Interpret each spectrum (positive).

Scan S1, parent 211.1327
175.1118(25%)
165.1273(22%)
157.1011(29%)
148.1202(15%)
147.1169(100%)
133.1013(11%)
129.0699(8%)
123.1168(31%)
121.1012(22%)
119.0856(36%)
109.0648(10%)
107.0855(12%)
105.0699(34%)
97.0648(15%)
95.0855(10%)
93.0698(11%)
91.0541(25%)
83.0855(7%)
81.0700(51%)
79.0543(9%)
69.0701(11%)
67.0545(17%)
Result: The ion is C12H19O3+. Possibly formed in the source. Observed at 2.9 min.
Fragment ions: 175.1118 C12H15O+ loss of 2 H2O; 165.1273 C11H17O+ loss of CH2O2; 157.1011 C12H13+ loss of 3 H2O; 147.1169 C11H15+ loss of CH2O2 + H2O; 133.1013 C10H13+ loss of C2H6O3; 129.0699 C10H9+ loss of C2H10O3; 123.1168 C9H15+ loss of C3H4O3; 121.1012 C9H13+ loss of C3H6O3; 119.0856 C9H11+ loss of C3H8O3; 109.0648 C7H9O+ loss of C5H10O2; 107.0855 C8H11+ loss of C4H8O3; 105.0699 C8H9+ loss of C4H10O3; 97.0648 C6H9O+ loss of C6H10O2; 95.0855 C7H11+ loss of C5H8O3; 93.0698 C7H9+ loss of C5H10O3; 91.0541 C7H7+ loss of C5H12O3; 83.0855 C6H11+ loss of C6H8O3; 81.0700 C6H9+ loss of C6H10O3; 79.0543 C6H7+ loss of C6H12O3; 69.0701 C5H9+ loss of C7H10O3; 67.0545 C5H7+ loss of C7H12O3

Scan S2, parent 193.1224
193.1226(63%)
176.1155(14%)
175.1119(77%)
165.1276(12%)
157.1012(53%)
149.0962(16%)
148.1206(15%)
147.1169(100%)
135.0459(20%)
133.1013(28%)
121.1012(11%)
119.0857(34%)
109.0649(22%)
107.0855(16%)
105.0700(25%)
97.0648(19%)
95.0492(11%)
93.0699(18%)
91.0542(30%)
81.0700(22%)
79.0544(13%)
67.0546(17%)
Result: The ion is C12H17O2+. Possibly formed in the source. Observed at 2.9 min.
Fragment ions: 193.1226 C12H17O2+ precursor; 175.1119 C12H15O+ loss of H2O; 165.1276 C11H17O+ loss of CO; 157.1012 C12H13+ loss of 2 H2O; 149.0962 C10H13O+ loss of C2H4O; 147.1169 C11H15+ loss of CH2O2; 133.1013 C10H13+ loss of C2H4O2; 121.1012 C9H13+ loss of C3H4O2; 119.0857 C9H11+ loss of C3H6O2; 109.0649 C7H9O+ loss of C5H8O; 107.0855 C8H11+ loss of C4H6O2; 105.0700 C8H9+ loss of C4H8O2; 97.0648 C6H9O+ loss of C6H8O; 95.0492 C6H7O+ loss of C6H10O; 93.0699 C7H9+ loss of C5H8O2; 91.0542 C7H7+ loss of C5H10O2; 81.0700 C6H9+ loss of C6H8O2; 79.0544 C6H7+ loss of C6H10O2; 67.0546 C5H7+ loss of C7H10O2

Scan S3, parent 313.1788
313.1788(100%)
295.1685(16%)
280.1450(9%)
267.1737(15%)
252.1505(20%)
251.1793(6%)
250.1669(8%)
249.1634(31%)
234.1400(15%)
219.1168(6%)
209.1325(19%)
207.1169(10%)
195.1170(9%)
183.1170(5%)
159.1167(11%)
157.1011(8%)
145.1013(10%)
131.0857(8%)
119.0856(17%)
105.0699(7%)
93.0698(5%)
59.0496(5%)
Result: The ion is C20H25O3+. Observed at 2.9 min.
Fragment ions: 313.1788 C20H25O3+ precursor; 295.1685 C20H23O2+ loss of H2O; 280.1450 C19H20O2+•; 267.1737 C19H23O+ loss of CH2O2; 252.1505 C18H20O+•; 251.1793 C19H23+ loss of CH2O3; 249.1634 C19H21+ loss of CH2O2 + H2O; 234.1400 C18H18+•; 219.1168 C17H15+ loss of C3H10O3; 209.1325 C16H17+ loss of C4H8O3; 207.1169 C16H15+ loss of C4H10O3; 195.1170 C15H15+ loss of C5H10O3; 183.1170 C14H15+ loss of C6H10O3; 159.1167 C12H15+ loss of C8H10O3; 157.1011 C12H13+ loss of C8H12O3; 145.1013 C11H13+ loss of C9H12O3; 131.0857 C10H11+ loss of C10H14O3; 119.0856 C9H11+ loss of C11H14O3; 105.0699 C8H9+; 93.0698 C7H9+; 59.0496 C3H7O+

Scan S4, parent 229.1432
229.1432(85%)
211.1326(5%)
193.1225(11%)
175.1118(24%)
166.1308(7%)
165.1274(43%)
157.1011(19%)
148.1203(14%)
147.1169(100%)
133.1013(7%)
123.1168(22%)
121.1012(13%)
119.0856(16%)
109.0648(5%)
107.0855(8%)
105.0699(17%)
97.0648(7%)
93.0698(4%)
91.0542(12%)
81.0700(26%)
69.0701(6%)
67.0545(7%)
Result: The ion is C12H21O4+. Observed at 2.9 min.
Fragment ions: 229.1432 C12H21O4+ precursor; 211.1326 C12H19O3+ loss of H2O; 193.1225 C12H17O2+ loss of 2 H2O; 175.1118 C12H15O+ loss of 3 H2O; 165.1274 C11H17O+ loss of CH2O2 + H2O; 157.1011 C12H13+ loss of H8O4; 147.1169 C11H15+ loss of CH6O4; 133.1013 C10H13+ loss of C2H8O4; 123.1168 C9H15+ loss of C3H6O4; 121.1012 C9H13+ loss of C3H8O4; 119.0856 C9H11+ loss of C3H10O4; 109.0648 C7H9O+ loss of C5H12O3; 107.0855 C8H11+ loss of C4H10O4; 105.0699 C8H9+ loss of C4H12O4; 97.0648 C6H9O+ loss of C6H12O3; 93.0698 C7H9+ loss of C5H12O4; 91.0542 C7H7+ loss of C5H14O4; 81.0700 C6H9+ loss of C6H12O4; 69.0701 C5H9+ loss of C7H12O4; 67.0545 C5H7+ loss of C7H14O4

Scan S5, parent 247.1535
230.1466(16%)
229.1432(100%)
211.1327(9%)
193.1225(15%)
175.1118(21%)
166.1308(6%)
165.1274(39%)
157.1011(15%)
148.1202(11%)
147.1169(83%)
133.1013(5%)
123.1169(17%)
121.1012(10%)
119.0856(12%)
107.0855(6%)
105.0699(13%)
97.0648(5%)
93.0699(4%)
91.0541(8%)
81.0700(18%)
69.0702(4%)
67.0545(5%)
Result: Ion C12H23O5+, likely [M+H]+ of C12H22O5; structure open. Observed at 2.9 min.
Candidates for C12H22O5 [M+H]+, with the chance of each: 0.43 3-hydroxydodecanedioic acid, O=C(O)CCCCCCCCC(O)CC(=O)O; 0.08 6-hydroxydodecanedioic acid, O=C(O)CCCCCC(O)CCCCC(=O)O; 0.05 5-hydroxydodecanedioic acid, O=C(O)CCCCCCC(O)CCCC(=O)O; 0.44 not listed
Fragment ions: 229.1432 C12H21O4+ loss of H2O; 211.1327 C12H19O3+ loss of 2 H2O; 193.1225 C12H17O2+ loss of 3 H2O; 175.1118 C12H15O+ loss of H8O4; 165.1274 C11H17O+ loss of CH6O4; 157.1011 C12H13+ loss of H10O5; 147.1169 C11H15+ loss of CH8O5; 133.1013 C10H13+ loss of C2H10O5; 123.1169 C9H15+ loss of C3H8O5; 121.1012 C9H13+ loss of C3H10O5; 119.0856 C9H11+ loss of C3H12O5; 107.0855 C8H11+ loss of C4H12O5; 105.0699 C8H9+ loss of C4H14O5; 97.0648 C6H9O+ loss of C6H14O4; 93.0699 C7H9+ loss of C5H14O5; 91.0541 C7H7+ loss of C5H16O5; 81.0700 C6H9+ loss of C6H14O5; 69.0702 C5H9+ loss of C7H14O5; 67.0545 C5H7+ loss of C7H16O5

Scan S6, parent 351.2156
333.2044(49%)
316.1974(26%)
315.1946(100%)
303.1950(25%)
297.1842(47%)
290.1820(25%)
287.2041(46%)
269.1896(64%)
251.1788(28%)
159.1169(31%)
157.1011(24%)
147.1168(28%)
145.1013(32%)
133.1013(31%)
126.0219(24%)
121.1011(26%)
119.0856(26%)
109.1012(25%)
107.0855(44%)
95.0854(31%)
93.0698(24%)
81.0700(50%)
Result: Formula only (level 4): ion C20H31O5+; adduct uncertain. Observed at 2.9 min.
Fragment ions: 333.2044 C20H29O4+ loss of H2O; 315.1946 C20H27O3+ loss of 2 H2O; 303.1950 C19H27O3+ loss of CH4O2; 297.1842 C20H25O2+ loss of 3 H2O; 269.1896 C19H25O+ loss of CH6O4; 251.1788 C19H23+ loss of CH8O5; 159.1169 C12H15+ loss of C8H16O5; 157.1011 C12H13+ loss of C8H18O5; 147.1168 C11H15+; 145.1013 C11H13+; 133.1013 C10H13+; 121.1011 C9H13+; 119.0856 C9H11+; 109.1012 C8H13+; 107.0855 C8H11+; 95.0854 C7H11+; 93.0698 C7H9+; 81.0700 C6H9+

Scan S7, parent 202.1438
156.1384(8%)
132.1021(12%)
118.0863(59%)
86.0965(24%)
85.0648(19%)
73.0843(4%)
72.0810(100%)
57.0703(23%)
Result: Ion C10H20NO3+, likely [M+H]+ of C10H19NO3; structure open. Class: Carboxylic acids and derivatives. Observed at 2.9 min.
Fragment ions: 156.1384 C9H18NO+ loss of CH2O2; 132.1021 C6H14NO2+ loss of C4H6O; 118.0863 C5H12NO2+ loss of C5H8O; 86.0965 C5H12N+ loss of C5H8O3; 85.0648 C5H9O+ loss of C5H11NO2; 72.0810 C4H10N+ loss of C6H10O3; 57.0703 C4H9+ loss of C6H11NO3

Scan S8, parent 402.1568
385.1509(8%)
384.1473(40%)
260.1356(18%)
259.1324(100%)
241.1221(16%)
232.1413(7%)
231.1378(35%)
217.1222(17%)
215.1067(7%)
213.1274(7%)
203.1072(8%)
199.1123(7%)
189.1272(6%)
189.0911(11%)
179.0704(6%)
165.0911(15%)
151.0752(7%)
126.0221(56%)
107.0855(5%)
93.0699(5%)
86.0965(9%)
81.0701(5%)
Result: Ion C18H28NO7S+, likely [M+H]+ of C18H27NO7S; structure open. Observed at 2.9 min.
Candidates for C18H27NO7S [M+H]+, with the chance of each: 0.11 CC1=C(C)C(=O)C(CCC(C)(O)CCC(=O)NCCS(=O)(=O)O)=C(C)C1=O (in silico); 0.89 not listed
Fragment ions: 384.1473 C18H26NO6S+ loss of H2O; 259.1324 C16H19O3+ loss of C2H9NO4S; 241.1221 C16H17O2+ loss of C2H11NO5S; 231.1378 C15H19O2+ loss of C3H9NO5S; 217.1222 C14H17O2+ loss of C4H11NO5S; 215.1067 C14H15O2+ loss of C4H13NO5S; 213.1274 C15H17O+ loss of C3H11NO6S; 203.1072 C13H15O2+ loss of C5H13NO5S; 199.1123 C14H15O+; 189.1272 C13H17O+; 189.0911 C12H13O2+; 179.0704 C10H11O3+; 165.0911 C10H13O2+; 151.0752 C9H11O2+; 126.0221 C2H8NO3S+; 107.0855 C8H11+; 93.0699 C7H9+; 86.0965 C5H12N+; 81.0701 C6H9+

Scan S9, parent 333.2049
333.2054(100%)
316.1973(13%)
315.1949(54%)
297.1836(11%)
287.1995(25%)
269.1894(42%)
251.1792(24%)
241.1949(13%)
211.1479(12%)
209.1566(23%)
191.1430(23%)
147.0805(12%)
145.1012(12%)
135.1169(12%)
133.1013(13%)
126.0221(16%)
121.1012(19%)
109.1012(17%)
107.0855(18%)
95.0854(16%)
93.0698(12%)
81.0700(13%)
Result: The ion is C20H29O4+. Observed at 2.9 min.
Fragment ions: 333.2054 C20H29O4+ precursor; 315.1949 C20H27O3+ loss of H2O; 297.1836 C20H25O2+ loss of 2 H2O; 287.1995 C19H27O2+ loss of CH2O2; 269.1894 C19H25O+ loss of CH2O2 + H2O; 251.1792 C19H23+ loss of CH6O4; 241.1949 C18H25+ loss of C2H4O4; 211.1479 C16H19+ loss of C4H10O4; 191.1430 C13H19O+ loss of C7H10O3; 147.0805 C10H11O+ loss of C10H18O3; 145.1012 C11H13+ loss of C9H16O4; 135.1169 C10H15+ loss of C10H14O4; 133.1013 C10H13+; 121.1012 C9H13+; 109.1012 C8H13+; 107.0855 C8H11+; 95.0854 C7H11+; 93.0698 C7H9+; 81.0700 C6H9+

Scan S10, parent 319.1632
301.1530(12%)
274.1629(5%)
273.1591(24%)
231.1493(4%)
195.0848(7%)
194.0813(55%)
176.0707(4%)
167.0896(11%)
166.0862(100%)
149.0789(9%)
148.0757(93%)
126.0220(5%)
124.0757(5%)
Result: Ion C17H23N2O4+, likely [M+H]+ of C17H22N2O4; structure open. Observed at 3.0 min.
Fragment ions: 301.1530 C17H21N2O3+ loss of H2O; 273.1591 C16H21N2O2+ loss of CH2O2; 231.1493 C14H19N2O+ loss of C3H4O3; 194.0813 C10H12NO3+ loss of C7H11NO; 176.0707 C10H10NO2+ loss of C7H13NO2; 166.0862 C9H12NO2+ loss of C8H11NO2; 148.0757 C9H10NO+ loss of C8H13NO3; 124.0757 C7H10NO+ loss of C10H13NO3

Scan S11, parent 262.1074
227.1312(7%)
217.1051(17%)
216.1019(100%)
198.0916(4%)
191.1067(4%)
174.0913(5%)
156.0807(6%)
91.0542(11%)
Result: Ion C14H16NO4+, likely [M+H]+ of C14H15NO4; structure open. Observed at 3.0 min.
Fragment ions: 216.1019 C13H14NO2+ loss of CH2O2; 198.0916 C13H12NO+ loss of CH2O2 + H2O; 191.1067 C12H15O2+ loss of C2HNO2; 174.0913 C11H12NO+ loss of C3H4O3; 156.0807 C11H10N+ loss of C3H6O4; 91.0542 C7H7+ loss of C7H9NO4

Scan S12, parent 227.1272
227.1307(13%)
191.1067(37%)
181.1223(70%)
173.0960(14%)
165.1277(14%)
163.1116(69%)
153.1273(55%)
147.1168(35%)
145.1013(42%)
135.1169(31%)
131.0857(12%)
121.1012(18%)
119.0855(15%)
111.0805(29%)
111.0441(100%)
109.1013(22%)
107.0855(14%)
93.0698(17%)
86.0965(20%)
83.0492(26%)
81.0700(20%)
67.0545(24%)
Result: The ion is best explained as C12H19O4+. Observed at 3.0 min.
Fragment ions: 191.1067 C12H15O2+ loss of 2 H2O; 181.1223 C11H17O2+ loss of CH2O2; 173.0960 C12H13O+ loss of 3 H2O; 165.1277 C11H17O+ loss of CH2O3; 163.1116 C11H15O+ loss of CH2O2 + H2O; 153.1273 C10H17O+ loss of C2H2O3; 147.1168 C11H15+ loss of CH4O4; 145.1013 C11H13+ loss of CH6O4; 135.1169 C10H15+ loss of C2H4O4; 131.0857 C10H11+ loss of C2H8O4; 121.1012 C9H13+ loss of C3H6O4; 119.0855 C9H11+ loss of C3H8O4; 111.0805 C7H11O+ loss of C5H8O3; 111.0441 C6H7O2+ loss of C6H12O2; 109.1013 C8H13+ loss of C4H6O4; 107.0855 C8H11+ loss of C4H8O4; 93.0698 C7H9+ loss of C5H10O4; 83.0492 C5H7O+ loss of C7H12O3; 81.0700 C6H9+ loss of C6H10O4; 67.0545 C5H7+ loss of C7H12O4

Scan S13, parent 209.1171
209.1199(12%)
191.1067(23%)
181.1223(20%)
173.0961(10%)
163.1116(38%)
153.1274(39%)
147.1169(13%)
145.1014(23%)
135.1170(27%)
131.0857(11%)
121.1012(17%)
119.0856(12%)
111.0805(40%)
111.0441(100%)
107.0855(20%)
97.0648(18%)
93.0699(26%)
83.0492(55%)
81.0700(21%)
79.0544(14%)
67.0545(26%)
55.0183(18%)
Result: The ion is C12H17O3+. Observed at 3.1 min.
Fragment ions: 191.1067 C12H15O2+ loss of H2O; 181.1223 C11H17O2+ loss of CO; 173.0961 C12H13O+ loss of 2 H2O; 163.1116 C11H15O+ loss of CH2O2; 153.1274 C10H17O+ loss of C2O2; 147.1169 C11H15+ loss of CH2O3; 145.1014 C11H13+ loss of CH2O2 + H2O; 135.1170 C10H15+ loss of C2H2O3; 131.0857 C10H11+ loss of C2H6O3; 121.1012 C9H13+ loss of C3H4O3; 119.0856 C9H11+ loss of C3H6O3; 111.0805 C7H11O+ loss of C5H6O2; 111.0441 C6H7O2+ loss of C6H10O; 107.0855 C8H11+ loss of C4H6O3; 97.0648 C6H9O+ loss of C6H8O2; 93.0699 C7H9+ loss of C5H8O3; 83.0492 C5H7O+ loss of C7H10O2; 81.0700 C6H9+ loss of C6H8O3; 79.0544 C6H7+ loss of C6H10O3; 67.0545 C5H7+ loss of C7H10O3; 55.0183 C3H3O+ loss of C9H14O2

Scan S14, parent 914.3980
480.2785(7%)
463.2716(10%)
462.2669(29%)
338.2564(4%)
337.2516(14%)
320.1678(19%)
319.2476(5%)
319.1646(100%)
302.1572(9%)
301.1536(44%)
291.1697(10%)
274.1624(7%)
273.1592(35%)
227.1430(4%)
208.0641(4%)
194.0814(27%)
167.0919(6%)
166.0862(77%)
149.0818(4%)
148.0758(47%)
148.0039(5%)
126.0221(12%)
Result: Not annotated. Observed at 3.1 min.

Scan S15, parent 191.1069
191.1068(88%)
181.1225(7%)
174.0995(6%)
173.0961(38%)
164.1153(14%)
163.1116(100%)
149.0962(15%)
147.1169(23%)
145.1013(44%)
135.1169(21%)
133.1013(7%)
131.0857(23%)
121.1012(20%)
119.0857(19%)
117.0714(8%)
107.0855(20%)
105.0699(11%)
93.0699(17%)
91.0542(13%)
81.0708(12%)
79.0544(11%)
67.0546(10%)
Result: The ion is C12H15O2+. Observed at 3.1 min.
Fragment ions: 191.1068 C12H15O2+ precursor; 173.0961 C12H13O+ loss of H2O; 163.1116 C11H15O+ loss of CO; 149.0962 C10H13O+ loss of C2H2O; 147.1169 C11H15+ loss of CO2; 145.1013 C11H13+ loss of CH2O2; 135.1169 C10H15+ loss of C2O2; 133.1013 C10H13+ loss of C2H2O2; 131.0857 C10H11+ loss of C2H4O2; 121.1012 C9H13+ loss of C3H2O2; 119.0857 C9H11+ loss of C3H4O2; 107.0855 C8H11+ loss of C4H4O2; 105.0699 C8H9+ loss of C4H6O2; 93.0699 C7H9+ loss of C5H6O2; 91.0542 C7H7+ loss of C5H8O2; 81.0708 C6H9+ loss of C6H6O2; 79.0544 C6H7+ loss of C6H8O2; 67.0546 C5H7+ loss of C7H8O2

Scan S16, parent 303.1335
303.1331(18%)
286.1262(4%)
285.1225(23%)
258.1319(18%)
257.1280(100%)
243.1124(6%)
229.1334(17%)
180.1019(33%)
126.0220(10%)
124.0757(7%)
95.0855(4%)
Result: Ion C16H19N2O4+, likely [M+H]+ of C16H18N2O4; structure open. Observed at 3.1 min.
Candidates for C16H18N2O4 [M+H]+, with the chance of each: 0.17 C=CC1=C(C)C(=CC2=C(C)C(CCC(=O)O)C(=O)N2)NC1=O; 0.83 not listed
Fragment ions: 303.1331 C16H19N2O4+ precursor; 285.1225 C16H17N2O3+ loss of H2O; 257.1280 C15H17N2O2+ loss of CH2O2; 243.1124 C14H15N2O2+ loss of C2H4O2; 229.1334 C14H17N2O+ loss of C2H2O3; 180.1019 C10H14NO2+ loss of C6H5NO2; 124.0757 C7H10NO+ loss of C9H9NO3; 95.0855 C7H11+

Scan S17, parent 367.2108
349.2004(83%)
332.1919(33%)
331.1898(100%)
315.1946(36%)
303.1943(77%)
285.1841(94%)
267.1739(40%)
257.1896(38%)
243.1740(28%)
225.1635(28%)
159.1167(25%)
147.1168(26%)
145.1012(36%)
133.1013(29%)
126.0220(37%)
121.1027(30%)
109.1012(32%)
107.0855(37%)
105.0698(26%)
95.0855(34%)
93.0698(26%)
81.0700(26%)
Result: The ion is C20H31O6+. Observed at 3.1 min.
Fragment ions: 349.2004 C20H29O5+ loss of H2O; 331.1898 C20H27O4+ loss of 2 H2O; 303.1943 C19H27O3+ loss of CH2O2 + H2O; 285.1841 C19H25O2+ loss of CH6O4; 267.1739 C19H23O+ loss of CH8O5; 257.1896 C18H25O+ loss of C2H6O5; 243.1740 C17H23O+ loss of C3H8O5; 225.1635 C17H21+ loss of C3H10O6; 159.1167 C12H15+; 147.1168 C11H15+; 145.1012 C11H13+; 133.1013 C10H13+; 109.1012 C8H13+; 107.0855 C8H11+; 105.0698 C8H9+; 95.0855 C7H11+; 93.0698 C7H9+; 81.0700 C6H9+

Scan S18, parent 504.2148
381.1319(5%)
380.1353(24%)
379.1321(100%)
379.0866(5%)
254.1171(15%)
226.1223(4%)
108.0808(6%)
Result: No confident match or formula. Observed at 3.1 min.

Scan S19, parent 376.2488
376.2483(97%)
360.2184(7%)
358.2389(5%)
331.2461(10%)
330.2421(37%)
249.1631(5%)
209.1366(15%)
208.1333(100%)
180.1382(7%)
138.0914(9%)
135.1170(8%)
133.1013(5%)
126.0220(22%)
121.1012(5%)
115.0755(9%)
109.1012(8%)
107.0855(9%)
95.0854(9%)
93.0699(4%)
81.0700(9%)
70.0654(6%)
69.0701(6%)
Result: Ion C22H34NO4+, likely [M+H]+ of C22H33NO4; structure open. Observed at 3.2 min.
Candidates for C22H33NO4 [M+H]+, with the chance of each: 0.12 CC1(C(=O)O)CCCC2(C)C1CCC1(C)C3=C(CCC12)CN(CCO)C3=O (in silico); 0.03 CC1(C(=O)O)CCCC2(C)C1CCC1(C)C3=C(CCC12)C(=O)N(CCO)C3 (in silico); 0.85 not listed
Fragment ions: 376.2483 C22H34NO4+ precursor; 360.2184 C21H30NO4+ loss of CH4; 358.2389 C22H32NO3+ loss of H2O; 330.2421 C21H32NO2+ loss of CH2O2; 249.1631 C19H21+ loss of C3H13NO4; 208.1333 C12H18NO2+ loss of C10H16O2; 180.1382 C11H18NO+ loss of C11H16O3; 138.0914 C8H12NO+; 135.1170 C10H15+; 133.1013 C10H13+; 121.1012 C9H13+; 115.0755 C6H11O2+; 109.1012 C8H13+; 107.0855 C8H11+; 95.0854 C7H11+; 93.0699 C7H9+; 81.0700 C6H9+; 70.0654 C4H8N+; 69.0701 C5H9+

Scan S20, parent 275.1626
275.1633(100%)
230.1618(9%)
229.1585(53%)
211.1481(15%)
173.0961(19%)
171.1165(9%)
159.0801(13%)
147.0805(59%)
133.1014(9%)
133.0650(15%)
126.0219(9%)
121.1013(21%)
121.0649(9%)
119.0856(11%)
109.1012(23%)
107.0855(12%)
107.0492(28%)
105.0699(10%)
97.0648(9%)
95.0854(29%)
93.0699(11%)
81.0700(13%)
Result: The ion is C17H23O3+. Class: Prenol lipids. Observed at 3.2 min.
Fragment ions: 275.1633 C17H23O3+ precursor; 229.1585 C16H21O+ loss of CH2O2; 211.1481 C16H19+ loss of CH2O2 + H2O; 173.0961 C12H13O+ loss of C5H10O2; 171.1165 C13H15+ loss of C4H8O3; 159.0801 C11H11O+ loss of C6H12O2; 147.0805 C10H11O+ loss of C7H12O2; 133.1014 C10H13+ loss of C7H10O3; 133.0650 C9H9O+ loss of C8H14O2; 121.1013 C9H13+ loss of C8H10O3; 121.0649 C8H9O+ loss of C9H14O2; 119.0856 C9H11+ loss of C8H12O3; 109.1012 C8H13+ loss of C9H10O3; 107.0855 C8H11+ loss of C9H12O3; 107.0492 C7H7O+ loss of C10H16O2; 105.0699 C8H9+ loss of C9H14O3; 97.0648 C6H9O+ loss of C11H14O2; 95.0854 C7H11+ loss of C10H12O3; 93.0699 C7H9+ loss of C10H14O3; 81.0700 C6H9+ loss of C11H14O3

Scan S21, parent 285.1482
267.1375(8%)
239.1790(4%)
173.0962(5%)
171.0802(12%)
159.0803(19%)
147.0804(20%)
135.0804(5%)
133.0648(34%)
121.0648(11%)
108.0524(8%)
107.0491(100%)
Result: The ion is C18H21O3+. Observed at 3.2 min.
Fragment ions: 267.1375 C18H19O2+ loss of H2O; 173.0962 C12H13O+ loss of C6H8O2; 171.0802 C12H11O+ loss of C6H10O2; 159.0803 C11H11O+ loss of C7H10O2; 147.0804 C10H11O+ loss of C8H10O2; 135.0804 C9H11O+ loss of C9H10O2; 133.0648 C9H9O+ loss of C9H12O2; 121.0648 C8H9O+ loss of C10H12O2; 107.0491 C7H7O+ loss of C11H14O2

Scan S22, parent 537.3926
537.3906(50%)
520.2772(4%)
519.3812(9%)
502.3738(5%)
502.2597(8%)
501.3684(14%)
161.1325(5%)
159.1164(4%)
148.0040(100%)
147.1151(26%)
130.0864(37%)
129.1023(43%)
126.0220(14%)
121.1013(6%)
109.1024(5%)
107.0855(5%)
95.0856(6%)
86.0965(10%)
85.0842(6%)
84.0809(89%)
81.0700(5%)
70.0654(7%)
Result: Ion C30H53N2O6+, likely [M+H]+ of C30H52N2O6; structure open. Class: Steroids and steroid derivatives. Observed at 3.3 min.
Candidates for C30H52N2O6 [M+H]+, with the chance of each: 0.07 Lys-bMCA, CC(CCC(=O)NC(CCCCN)C(=O)O)C1CCC2C3C(O)C(O)C4CC(O)CCC4(C)C3CCC12C (in silico); 0.05 Lys-CA, CC(CCC(=O)NC(CCCCN)C(=O)O)C1CCC2C3C(O)CC4CC(O)CCC4(C)C3CC(O)C12C; 0.88 not listed
Fragment ions: 537.3906 C30H53N2O6+ precursor; 519.3812 C30H51N2O5+ loss of H2O; 501.3684 C30H49N2O4+ loss of 2 H2O; 161.1325 C12H17+; 159.1164 C12H15+; 130.0864 C6H12NO2+; 129.1023 C6H13N2O+; 121.1013 C9H13+; 107.0855 C8H11+; 95.0856 C7H11+; 86.0965 C5H12N+; 84.0809 C5H10N+; 81.0700 C6H9+; 70.0654 C4H8N+

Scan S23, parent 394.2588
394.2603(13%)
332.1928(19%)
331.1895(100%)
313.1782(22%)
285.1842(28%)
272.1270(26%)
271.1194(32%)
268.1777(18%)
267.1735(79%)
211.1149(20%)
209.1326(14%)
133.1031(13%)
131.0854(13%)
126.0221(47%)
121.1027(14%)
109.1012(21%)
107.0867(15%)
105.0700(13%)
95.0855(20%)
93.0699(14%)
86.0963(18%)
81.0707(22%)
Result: The ion is C22H36NO5+. Class: Prenol lipids. Observed at 3.3 min.
Fragment ions: 394.2603 C22H36NO5+ precursor; 331.1895 C20H27O4+ loss of C2H9NO; 313.1782 C20H25O3+ loss of C2H11NO2; 285.1842 C19H25O2+ loss of C3H11NO3; 267.1735 C19H23O+ loss of C3H13NO4; 209.1326 C16H17+ loss of C6H19NO5; 131.0854 C10H11+; 109.1012 C8H13+; 105.0700 C8H9+; 95.0855 C7H11+; 93.0699 C7H9+; 81.0707 C6H9+

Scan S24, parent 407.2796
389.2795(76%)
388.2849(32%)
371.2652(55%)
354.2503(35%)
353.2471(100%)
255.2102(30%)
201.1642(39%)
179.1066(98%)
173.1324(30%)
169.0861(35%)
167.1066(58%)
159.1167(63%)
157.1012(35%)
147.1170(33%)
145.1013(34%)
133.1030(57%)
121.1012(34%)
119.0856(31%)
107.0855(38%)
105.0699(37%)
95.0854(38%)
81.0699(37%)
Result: Ion C24H39O5+, likely [M+H]+ of C24H38O5; structure open. Class: Steroids and steroid derivatives. Observed at 3.3 min.
Fragment ions: 353.2471 C24H33O2+ loss of 3 H2O; 255.2102 C19H27+ loss of C5H12O5; 201.1642 C15H21+; 179.1066 C11H15O2+; 173.1324 C13H17+; 169.0861 C9H13O3+; 167.1066 C10H15O2+; 159.1167 C12H15+; 157.1012 C12H13+; 147.1170 C11H15+; 145.1013 C11H13+; 121.1012 C9H13+; 119.0856 C9H11+; 107.0855 C8H11+; 105.0699 C8H9+; 95.0854 C7H11+; 81.0699 C6H9+

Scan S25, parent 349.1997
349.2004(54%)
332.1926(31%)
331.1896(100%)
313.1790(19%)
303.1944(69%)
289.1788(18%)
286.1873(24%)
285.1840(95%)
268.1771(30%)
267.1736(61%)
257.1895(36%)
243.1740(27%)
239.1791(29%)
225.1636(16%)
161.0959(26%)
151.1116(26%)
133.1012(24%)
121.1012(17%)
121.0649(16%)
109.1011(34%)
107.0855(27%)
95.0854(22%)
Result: Ion C20H29O5+, likely [M+H]+ of C20H28O5; structure open. Class: Prenol lipids. Observed at 3.3 min.
Fragment ions: 349.2004 C20H29O5+ precursor; 331.1896 C20H27O4+ loss of H2O; 313.1790 C20H25O3+ loss of 2 H2O; 303.1944 C19H27O3+ loss of CH2O2; 289.1788 C18H25O3+ loss of C2H4O2; 285.1840 C19H25O2+ loss of CH2O2 + H2O; 267.1736 C19H23O+ loss of CH6O4; 257.1895 C18H25O+ loss of C2H4O4; 243.1740 C17H23O+ loss of C3H6O4; 239.1791 C18H23+ loss of C2H6O5; 225.1636 C17H21+ loss of C3H8O5; 161.0959 C11H13O+ loss of C9H16O4; 151.1116 C10H15O+ loss of C10H14O4; 133.1012 C10H13+; 121.1012 C9H13+; 121.0649 C8H9O+; 109.1011 C8H13+; 107.0855 C8H11+; 95.0854 C7H11+

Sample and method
Organism: Mus musculus
Mass spectrometer: Q-Exactive
Preparation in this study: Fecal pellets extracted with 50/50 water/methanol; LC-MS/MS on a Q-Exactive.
Sample: latitude and longitude as deposited: 32.84 N, 117.26 W; dose: 4 weeks; extract: 50/50 water/methanol; time: collection 6; cage: 9; medium: high-fat diet; genotype: LDLR knockout; setting: In chamber; material: feces; treatment: intermittent hypoxia (IHH)
Study: Mouse Fecal Metabolites
